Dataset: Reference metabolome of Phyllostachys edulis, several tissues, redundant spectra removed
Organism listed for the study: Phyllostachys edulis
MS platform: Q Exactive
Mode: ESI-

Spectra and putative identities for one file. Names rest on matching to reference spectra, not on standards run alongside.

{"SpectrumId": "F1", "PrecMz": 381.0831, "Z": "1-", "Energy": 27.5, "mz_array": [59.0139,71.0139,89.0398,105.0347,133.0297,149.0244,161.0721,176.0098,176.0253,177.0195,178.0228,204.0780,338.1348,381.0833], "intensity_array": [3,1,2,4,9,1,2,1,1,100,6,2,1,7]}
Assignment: C17H17O10-; most likely C17H18O10 as [M-H]-. No structure assigned. Confidence 0.99.
Peaks:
  133.0297 = C8H5O2-
  177.0195 = C9H5O4-
  381.0833 = precursor
Structure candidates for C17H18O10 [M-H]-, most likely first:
  CC(=O)OCC1OC(Oc2cc3oc(=O)ccc3cc2O)C(O)C(O)C1O (in silico): 0.09
  CC(=O)OCC1OC(Oc2c(O)ccc3ccc(=O)oc23)C(O)C(O)C1O: 0.04
  not listed: 0.87

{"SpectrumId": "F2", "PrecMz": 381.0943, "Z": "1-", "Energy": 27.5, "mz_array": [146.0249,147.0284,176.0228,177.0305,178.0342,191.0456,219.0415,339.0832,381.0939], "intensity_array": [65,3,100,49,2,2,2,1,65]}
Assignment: Ion C16H17N2O9-; neutral C16H18N2O9, RDBE 9; structure open.
Peaks:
  177.0305 = C8H5N2O3-
  381.0939 = precursor

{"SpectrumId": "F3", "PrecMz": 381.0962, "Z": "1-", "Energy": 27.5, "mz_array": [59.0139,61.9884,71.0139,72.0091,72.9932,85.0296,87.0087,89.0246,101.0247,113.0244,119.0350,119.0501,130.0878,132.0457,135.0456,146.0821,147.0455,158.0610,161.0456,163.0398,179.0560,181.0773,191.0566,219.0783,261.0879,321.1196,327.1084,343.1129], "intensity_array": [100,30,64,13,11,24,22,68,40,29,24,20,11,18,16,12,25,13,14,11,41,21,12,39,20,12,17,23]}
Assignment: The ion is C15H22ClO9-. Confidence 0.94.
Peaks:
  59.0139 = C2H3O2-
  71.0139 = C3H3O2-
  72.9932 = C2HO3-
  85.0296 = C4H5O2-
  87.0087 = C3H3O3-
  89.0246 = C3H5O3-
  101.0247 = C4H5O3-
  113.0244 = C5H5O3-
  119.0350 = C4H7O4-
  119.0501 = C8H7O-
  135.0456 = C8H7O2-
  147.0455 = C9H7O2-
  161.0456 = C6H9O5-
  163.0398 = C9H7O3-
  179.0560 = C6H11O6-
  191.0566 = C7H11O6-
  321.1196 = C13H21O9- loss of C2HCl
  327.1084 = C15H19O8- loss of H3ClO

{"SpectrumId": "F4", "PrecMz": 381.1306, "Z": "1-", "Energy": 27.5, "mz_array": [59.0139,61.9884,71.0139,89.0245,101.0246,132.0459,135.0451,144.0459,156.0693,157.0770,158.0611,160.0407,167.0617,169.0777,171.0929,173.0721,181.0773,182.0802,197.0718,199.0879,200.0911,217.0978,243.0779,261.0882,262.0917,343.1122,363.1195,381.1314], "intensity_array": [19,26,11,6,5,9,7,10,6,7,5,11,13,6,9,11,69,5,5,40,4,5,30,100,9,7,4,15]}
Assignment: The ion is C17H21N2O8-. Confidence 0.93.
Peaks:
  59.0139 = C2H3O2-
  71.0139 = C3H3O2-
  89.0245 = C3H5O3-
  101.0246 = C4H5O3-
  132.0459 = C8H6NO-
  135.0451 = C8H7O2-
  144.0459 = C9H6NO-
  157.0770 = C10H9N2-
  158.0611 = C10H8NO-
  160.0407 = C9H6NO2-
  167.0617 = C11H7N2-
  169.0777 = C11H9N2-
  171.0929 = C11H11N2-
  173.0721 = C10H9N2O-
  181.0773 = C12H9N2-
  197.0718 = C12H9N2O-
  199.0879 = C12H11N2O-
  217.0978 = C12H13N2O2-
  243.0779 = C13H11N2O3-
  261.0882 = C13H13N2O4-
  363.1195 = C17H19N2O7- loss of H2O
  381.1314 = precursor

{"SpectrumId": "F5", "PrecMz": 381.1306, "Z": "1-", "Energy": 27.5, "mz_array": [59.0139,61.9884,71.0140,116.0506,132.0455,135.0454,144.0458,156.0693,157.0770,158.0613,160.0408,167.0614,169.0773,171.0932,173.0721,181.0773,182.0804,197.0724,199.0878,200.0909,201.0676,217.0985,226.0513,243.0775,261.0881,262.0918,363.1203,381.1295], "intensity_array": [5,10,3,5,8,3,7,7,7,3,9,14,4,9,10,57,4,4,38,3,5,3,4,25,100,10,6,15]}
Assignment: The ion is C17H21N2O8-. Confidence 0.93.
Peaks:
  59.0139 = C2H3O2-
  116.0506 = C8H6N-
  132.0455 = C8H6NO-
  144.0458 = C9H6NO-
  157.0770 = C10H9N2-
  160.0408 = C9H6NO2-
  167.0614 = C11H7N2-
  169.0773 = C11H9N2-
  171.0932 = C11H11N2-
  173.0721 = C10H9N2O-
  181.0773 = C12H9N2-
  199.0878 = C12H11N2O-
  201.0676 = C11H9N2O2-
  243.0775 = C13H11N2O3-
  261.0881 = C13H13N2O4-
  363.1203 = C17H19N2O7- loss of H2O
  381.1295 = precursor

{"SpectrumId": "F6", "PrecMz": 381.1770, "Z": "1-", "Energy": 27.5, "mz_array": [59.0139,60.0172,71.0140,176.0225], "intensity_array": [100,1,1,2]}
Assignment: The ion is C16H29O10-. Confidence 0.98.
Peaks:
  59.0139 = C2H3O2-

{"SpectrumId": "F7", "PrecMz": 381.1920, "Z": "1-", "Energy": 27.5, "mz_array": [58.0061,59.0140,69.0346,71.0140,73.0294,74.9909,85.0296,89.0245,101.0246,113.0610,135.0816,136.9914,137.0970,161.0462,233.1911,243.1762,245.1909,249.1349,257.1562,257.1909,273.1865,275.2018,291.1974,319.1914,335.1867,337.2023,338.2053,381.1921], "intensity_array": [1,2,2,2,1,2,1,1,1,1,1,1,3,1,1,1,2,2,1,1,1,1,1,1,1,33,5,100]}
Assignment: C20H29O7-; most likely C20H30O7 as [M-H]-. No structure assigned. Confidence 0.96.
Peaks:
  59.0140 = C2H3O2-
  69.0346 = C4H5O-
  71.0140 = C3H3O2-
  73.0294 = C3H5O2-
  101.0246 = C4H5O3-
  137.0970 = C9H13O-
  245.1909 = C17H25O-
  249.1349 = C11H21O6-
  337.2023 = C19H29O5- loss of CO2
  381.1921 = precursor

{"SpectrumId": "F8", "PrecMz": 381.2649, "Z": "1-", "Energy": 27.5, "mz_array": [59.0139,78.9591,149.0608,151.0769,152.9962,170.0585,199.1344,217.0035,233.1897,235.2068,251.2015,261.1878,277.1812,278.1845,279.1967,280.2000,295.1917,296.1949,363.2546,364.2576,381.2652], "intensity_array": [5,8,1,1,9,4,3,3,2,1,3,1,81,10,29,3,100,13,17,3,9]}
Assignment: C22H37O5-; most likely C22H38O5 as [M-H]-. No structure assigned. Class: Fatty Acyls. Confidence 0.99.
Peaks:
  59.0139 = C2H3O2-
  277.1812 = C17H25O3-
  279.1967 = C17H27O3-
  295.1917 = C17H27O4- loss of C5H10O
  363.2546 = C22H35O4- loss of H2O
  381.2652 = precursor

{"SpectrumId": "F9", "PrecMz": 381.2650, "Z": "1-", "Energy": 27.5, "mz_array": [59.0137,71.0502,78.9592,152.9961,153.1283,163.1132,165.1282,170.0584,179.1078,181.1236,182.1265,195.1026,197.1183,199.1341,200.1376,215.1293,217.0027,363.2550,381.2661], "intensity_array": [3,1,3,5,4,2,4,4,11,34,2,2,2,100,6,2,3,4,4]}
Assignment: The ion is C22H37O5-. Confidence 1.00.
Peaks:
  179.1078 = C11H15O2-
  181.1236 = C11H17O2-
  199.1341 = C11H19O3-
  363.2550 = C22H35O4- loss of H2O
  381.2661 = precursor

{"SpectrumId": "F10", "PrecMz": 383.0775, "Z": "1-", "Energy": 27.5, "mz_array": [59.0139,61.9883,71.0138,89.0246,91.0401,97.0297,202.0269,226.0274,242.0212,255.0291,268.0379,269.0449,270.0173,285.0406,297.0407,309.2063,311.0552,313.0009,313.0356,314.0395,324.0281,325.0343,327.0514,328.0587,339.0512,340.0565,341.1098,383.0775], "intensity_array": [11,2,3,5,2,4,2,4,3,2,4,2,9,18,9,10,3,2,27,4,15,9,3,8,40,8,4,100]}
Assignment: C20H15O8-; most likely C20H16O8 as [M-H]-. No structure assigned. Confidence 0.98.
Peaks:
  59.0139 = C2H3O2-
  71.0138 = C3H3O2-
  89.0246 = C3H5O3-
  97.0297 = C5H5O2-
  285.0406 = C15H9O6- loss of C5H6O2
  297.0407 = C16H9O6- loss of C4H6O2
  313.0356 = C16H9O7- loss of C4H6O
  327.0514 = C17H11O7- loss of C3H4O
  328.0587 = C17H12O7-•
  339.0512 = C18H11O7- loss of C2H4O
  383.0775 = precursor

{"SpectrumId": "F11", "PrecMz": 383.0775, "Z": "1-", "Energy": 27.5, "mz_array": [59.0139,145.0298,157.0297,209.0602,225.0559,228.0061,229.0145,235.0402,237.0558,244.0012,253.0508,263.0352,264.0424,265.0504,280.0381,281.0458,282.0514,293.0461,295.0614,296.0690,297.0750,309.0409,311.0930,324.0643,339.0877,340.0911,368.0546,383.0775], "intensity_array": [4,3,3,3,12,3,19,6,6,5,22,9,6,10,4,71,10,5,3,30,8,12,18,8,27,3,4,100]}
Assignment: The ion is C20H15O8-. Confidence 1.00.
Peaks:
  59.0139 = C2H3O2-
  209.0602 = C14H9O2-
  225.0559 = C14H9O3-
  237.0558 = C15H9O3-
  253.0508 = C15H9O4-
  265.0504 = C16H9O4-
  281.0458 = C16H9O5-
  293.0461 = C17H9O5- loss of C3H6O3
  296.0690 = C17H12O5-•
  309.0409 = C17H9O6- loss of C3H6O2
  311.0930 = C18H15O5- loss of C2O3
  324.0643 = C18H12O6-•
  339.0877 = C19H15O6- loss of CO2
  383.0775 = precursor

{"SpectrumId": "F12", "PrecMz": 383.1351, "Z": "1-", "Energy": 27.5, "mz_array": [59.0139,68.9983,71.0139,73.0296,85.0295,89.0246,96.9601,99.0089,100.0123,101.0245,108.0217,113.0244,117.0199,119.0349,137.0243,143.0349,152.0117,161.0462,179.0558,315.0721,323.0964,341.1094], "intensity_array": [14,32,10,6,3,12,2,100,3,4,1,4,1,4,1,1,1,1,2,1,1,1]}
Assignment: C18H23O9-; most likely C18H24O9 as [M-H]-. No structure assigned. Confidence 0.96.
Peaks:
  59.0139 = C2H3O2-
  68.9983 = C3HO2-
  71.0139 = C3H3O2-
  73.0296 = C3H5O2-
  89.0246 = C3H5O3-
  99.0089 = C4H3O3-
  101.0245 = C4H5O3-
  113.0244 = C5H5O3-
  119.0349 = C4H7O4-

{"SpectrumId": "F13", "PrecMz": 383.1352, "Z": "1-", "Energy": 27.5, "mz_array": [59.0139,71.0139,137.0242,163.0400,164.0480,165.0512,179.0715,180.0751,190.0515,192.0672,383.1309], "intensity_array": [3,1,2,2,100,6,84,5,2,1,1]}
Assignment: C18H23O9-; most likely C18H24O9 as [M-H]-. No structure assigned. Confidence 0.97.
Peaks:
  164.0480 = C9H8O3-•
  179.0715 = C10H11O3-

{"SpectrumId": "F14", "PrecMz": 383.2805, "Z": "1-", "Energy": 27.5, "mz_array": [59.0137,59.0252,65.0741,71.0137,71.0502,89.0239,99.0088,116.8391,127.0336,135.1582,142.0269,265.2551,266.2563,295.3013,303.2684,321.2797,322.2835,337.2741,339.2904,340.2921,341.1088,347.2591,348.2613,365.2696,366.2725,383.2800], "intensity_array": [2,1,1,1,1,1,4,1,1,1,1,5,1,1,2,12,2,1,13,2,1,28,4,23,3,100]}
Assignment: C22H39O5-; most likely C22H40O5 as [M-H]-. No structure assigned. Confidence 0.91.
Peaks:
  59.0137 = C2H3O2-
  71.0137 = C3H3O2-
  71.0502 = C4H7O-
  99.0088 = C4H3O3-
  265.2551 = C18H33O-
  321.2797 = C21H37O2- loss of CH2O3
  339.2904 = C21H39O3- loss of CO2
  347.2591 = C22H35O3- loss of 2 H2O
  365.2696 = C22H37O4- loss of H2O
  383.2800 = precursor

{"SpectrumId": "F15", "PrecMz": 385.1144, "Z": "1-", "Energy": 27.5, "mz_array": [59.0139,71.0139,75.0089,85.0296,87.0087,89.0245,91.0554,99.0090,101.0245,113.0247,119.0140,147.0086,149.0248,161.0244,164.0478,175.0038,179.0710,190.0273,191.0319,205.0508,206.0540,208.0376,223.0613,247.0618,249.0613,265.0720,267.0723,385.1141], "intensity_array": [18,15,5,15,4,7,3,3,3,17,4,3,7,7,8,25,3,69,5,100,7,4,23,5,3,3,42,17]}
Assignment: Tentative: Sinapoylhexoside (C17H22O10, [M-H]-), COc1cc(C=CC(=O)OC2OC(CO)C(O)C(O)C2O)cc(OC)c1O, or a close isomer. Class: Cinnamic acids and derivatives.
Peaks:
  71.0139 = C3H3O2-
  149.0248 = C8H5O3-
  190.0273 = C10H6O4-•
  205.0508 = C11H9O4-
  223.0613 = C11H11O5-
  247.0618 = C13H11O5-
  385.1141 = precursor

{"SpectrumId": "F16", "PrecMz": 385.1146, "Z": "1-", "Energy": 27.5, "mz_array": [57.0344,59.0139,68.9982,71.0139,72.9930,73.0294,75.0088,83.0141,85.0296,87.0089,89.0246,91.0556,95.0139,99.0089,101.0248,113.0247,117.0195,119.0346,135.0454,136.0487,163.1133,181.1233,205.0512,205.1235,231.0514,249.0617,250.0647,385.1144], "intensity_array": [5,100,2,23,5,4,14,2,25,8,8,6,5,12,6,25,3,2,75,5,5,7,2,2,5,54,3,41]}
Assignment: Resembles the [M-H]- spectrum of 6-(3-benzoyloxy-2-hydroxypropoxy)-3,4,5-trihydroxyoxane-2-carboxylic acid (O=C(OCC(O)COC1OC(C(=O)O)C(O)C(O)C1O)c1ccccc1, m/z 371.0984); the precursor differs by +CH2. That gives C17H22O10 ([M-H]-). Most simply one more CH2 (methylated form or homolog), position undetermined. The formula is firmer than the structure.
Peaks:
  57.0344 = C3H5O-
  59.0139 = C2H3O2-
  68.9982 = C3HO2-
  71.0139 = C3H3O2-
  72.9930 = C2HO3-
  73.0294 = C3H5O2-
  75.0088 = C2H3O3-
  83.0141 = C4H3O2-
  85.0296 = C4H5O2-
  87.0089 = C3H3O3-
  89.0246 = C3H5O3-
  95.0139 = C5H3O2-
  99.0089 = C4H3O3-
  101.0248 = C4H5O3-
  113.0247 = C5H5O3-
  117.0195 = C4H5O4-
  135.0454 = C8H7O2-
  231.0514 = C9H11O7-
  249.0617 = C9H13O8-
  385.1144 = precursor

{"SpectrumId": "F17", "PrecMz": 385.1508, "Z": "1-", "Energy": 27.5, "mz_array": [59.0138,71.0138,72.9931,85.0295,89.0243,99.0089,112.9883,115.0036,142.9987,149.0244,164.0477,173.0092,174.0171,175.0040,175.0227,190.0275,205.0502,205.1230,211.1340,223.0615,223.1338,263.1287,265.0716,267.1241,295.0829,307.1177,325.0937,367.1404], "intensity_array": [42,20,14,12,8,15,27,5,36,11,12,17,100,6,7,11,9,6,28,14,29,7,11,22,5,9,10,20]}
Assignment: C18H25O9-; most likely C18H26O9 as [M-H]-. No structure assigned. Confidence 0.95.
Peaks:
  59.0138 = C2H3O2-
  71.0138 = C3H3O2-
  72.9931 = C2HO3-
  85.0295 = C4H5O2-
  89.0243 = C3H5O3-
  99.0089 = C4H3O3-
  112.9883 = C4HO4-
  115.0036 = C4H3O4-
  142.9987 = C5H3O5-
  149.0244 = C8H5O3-
  164.0477 = C9H8O3-•
  173.0092 = C6H5O6-
  174.0171 = C6H6O6-•
  190.0275 = C10H6O4-•
  205.0502 = C11H9O4-
  205.1230 = C13H17O2-
  211.1340 = C12H19O3-
  223.0615 = C11H11O5-
  223.1338 = C13H19O3-
  263.1287 = C15H19O4-
  265.0716 = C13H13O6-
  267.1241 = C14H19O5-
  295.0829 = C14H15O7- loss of C4H10O2
  325.0937 = C15H17O8- loss of C3H8O
  367.1404 = C18H23O8- loss of H2O

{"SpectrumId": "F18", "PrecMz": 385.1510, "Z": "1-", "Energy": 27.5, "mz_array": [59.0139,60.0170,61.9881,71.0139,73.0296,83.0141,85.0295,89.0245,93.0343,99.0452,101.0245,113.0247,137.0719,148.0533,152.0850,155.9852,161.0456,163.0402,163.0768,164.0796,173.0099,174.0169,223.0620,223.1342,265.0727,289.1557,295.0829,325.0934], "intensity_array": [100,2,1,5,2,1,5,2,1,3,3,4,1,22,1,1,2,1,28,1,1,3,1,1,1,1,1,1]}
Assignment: The ion is C18H25O9-. Confidence 1.00.
Peaks:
  59.0139 = C2H3O2-
  71.0139 = C3H3O2-
  85.0295 = C4H5O2-
  148.0533 = C9H8O2-•
  163.0768 = C10H11O2-
Structure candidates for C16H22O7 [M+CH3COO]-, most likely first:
  Eugenyl glucoside, C=CCc1ccc(OC2OC(CO)C(O)C(O)C2O)c(OC)c1: 0.18
  not listed: 0.82

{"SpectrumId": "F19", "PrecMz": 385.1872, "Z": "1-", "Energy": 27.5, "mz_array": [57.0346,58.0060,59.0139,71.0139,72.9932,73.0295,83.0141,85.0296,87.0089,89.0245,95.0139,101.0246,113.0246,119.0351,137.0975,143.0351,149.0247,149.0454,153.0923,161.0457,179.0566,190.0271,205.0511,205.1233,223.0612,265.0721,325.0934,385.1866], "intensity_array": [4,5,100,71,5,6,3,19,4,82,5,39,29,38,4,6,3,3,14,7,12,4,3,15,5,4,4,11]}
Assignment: C19H29O8-; most likely C19H30O8 as [M-H]-. No structure assigned. Confidence 0.99.
Peaks:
  59.0139 = C2H3O2-
  71.0139 = C3H3O2-
  72.9932 = C2HO3-
  73.0295 = C3H5O2-
  85.0296 = C4H5O2-
  89.0245 = C3H5O3-
  95.0139 = C5H3O2-
  101.0246 = C4H5O3-
  113.0246 = C5H5O3-
  119.0351 = C4H7O4-
  143.0351 = C6H7O4-
  153.0923 = C9H13O2-
  161.0457 = C6H9O5-
  179.0566 = C6H11O6-
  205.1233 = C13H17O2-
  223.0612 = C11H11O5-
  385.1866 = precursor

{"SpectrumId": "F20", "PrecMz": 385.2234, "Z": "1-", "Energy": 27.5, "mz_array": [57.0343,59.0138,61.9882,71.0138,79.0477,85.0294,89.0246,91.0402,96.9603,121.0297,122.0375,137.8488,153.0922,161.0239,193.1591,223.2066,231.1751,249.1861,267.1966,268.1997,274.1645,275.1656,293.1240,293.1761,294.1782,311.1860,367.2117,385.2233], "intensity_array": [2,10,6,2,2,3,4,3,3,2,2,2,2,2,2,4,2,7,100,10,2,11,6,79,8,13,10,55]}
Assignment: The ion is C20H33O7-. Confidence 1.00.
Peaks:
  59.0138 = C2H3O2-
  249.1861 = C16H25O2-
  267.1966 = C16H27O3-
  275.1656 = C17H23O3-
  293.1761 = C17H25O4- loss of C3H8O3
  311.1860 = C17H27O5- loss of C3H6O2
  385.2233 = precursor

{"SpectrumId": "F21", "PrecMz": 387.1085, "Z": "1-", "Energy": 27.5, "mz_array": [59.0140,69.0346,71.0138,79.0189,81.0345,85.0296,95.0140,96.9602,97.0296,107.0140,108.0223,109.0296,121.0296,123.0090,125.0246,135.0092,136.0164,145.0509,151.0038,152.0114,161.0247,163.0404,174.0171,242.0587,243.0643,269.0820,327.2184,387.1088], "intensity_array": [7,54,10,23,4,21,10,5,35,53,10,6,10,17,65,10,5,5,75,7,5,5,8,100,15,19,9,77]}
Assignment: C20H19O8-; most likely C20H20O8 as [M-H]-. No structure assigned. Confidence 0.91.
Peaks:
  59.0140 = C2H3O2-
  69.0346 = C4H5O-
  71.0138 = C3H3O2-
  79.0189 = C5H3O-
  81.0345 = C5H5O-
  85.0296 = C4H5O2-
  95.0140 = C5H3O2-
  97.0296 = C5H5O2-
  108.0223 = C6H4O2-•
  109.0296 = C6H5O2-
  121.0296 = C7H5O2-
  125.0246 = C6H5O3-
  145.0509 = C6H9O4-
  161.0247 = C9H5O3-
  163.0404 = C9H7O3-
  242.0587 = C14H10O4-•
  269.0820 = C16H13O4-
  387.1088 = precursor

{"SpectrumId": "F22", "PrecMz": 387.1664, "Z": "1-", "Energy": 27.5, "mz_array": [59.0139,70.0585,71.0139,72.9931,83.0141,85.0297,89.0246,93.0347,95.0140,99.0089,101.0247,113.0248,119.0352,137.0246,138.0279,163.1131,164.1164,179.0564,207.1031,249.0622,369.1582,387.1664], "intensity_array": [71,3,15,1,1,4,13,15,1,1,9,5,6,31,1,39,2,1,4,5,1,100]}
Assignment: C18H27O9-; most likely C18H28O9 as [M-H]-. No structure assigned. Class: Fatty Acyls. Confidence 0.95.
Peaks:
  59.0139 = C2H3O2-
  71.0139 = C3H3O2-
  85.0297 = C4H5O2-
  89.0246 = C3H5O3-
  93.0347 = C6H5O-
  101.0247 = C4H5O3-
  113.0248 = C5H5O3-
  119.0352 = C4H7O4-
  137.0246 = C7H5O3-
  163.1131 = C11H15O-
  207.1031 = C12H15O3-
  249.0622 = C9H13O8-
  387.1664 = precursor
Structure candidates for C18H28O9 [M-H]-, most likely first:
  12:4+3O fatty acyl hexoside, O=C(O)CC1CCC(=O)C1CC=CCCOC1OC(CO)C(O)C(O)C1O: 0.30
  CC=CC(CC1C(=O)CCC1CC(=O)O)OC1OC(CO)C(O)C(O)C1O: 0.07
  beta-Glucopyranosyl-11-hydroxyjasmonic acid, CC(C=CCC1C(=O)CCC1CC(=O)O)OC1OC(CO)C(O)C(O)C1O: 0.05
  O=C(O)CC1CCC(=O)C1CC=CCCOC1C(CO)OC(O)C(O)C1O: 0.04
  CCC=CCC1C(=O)CC(OC2OC(CO)C(O)C(O)C2O)C1CC(=O)O: 0.04
  not listed: 0.50
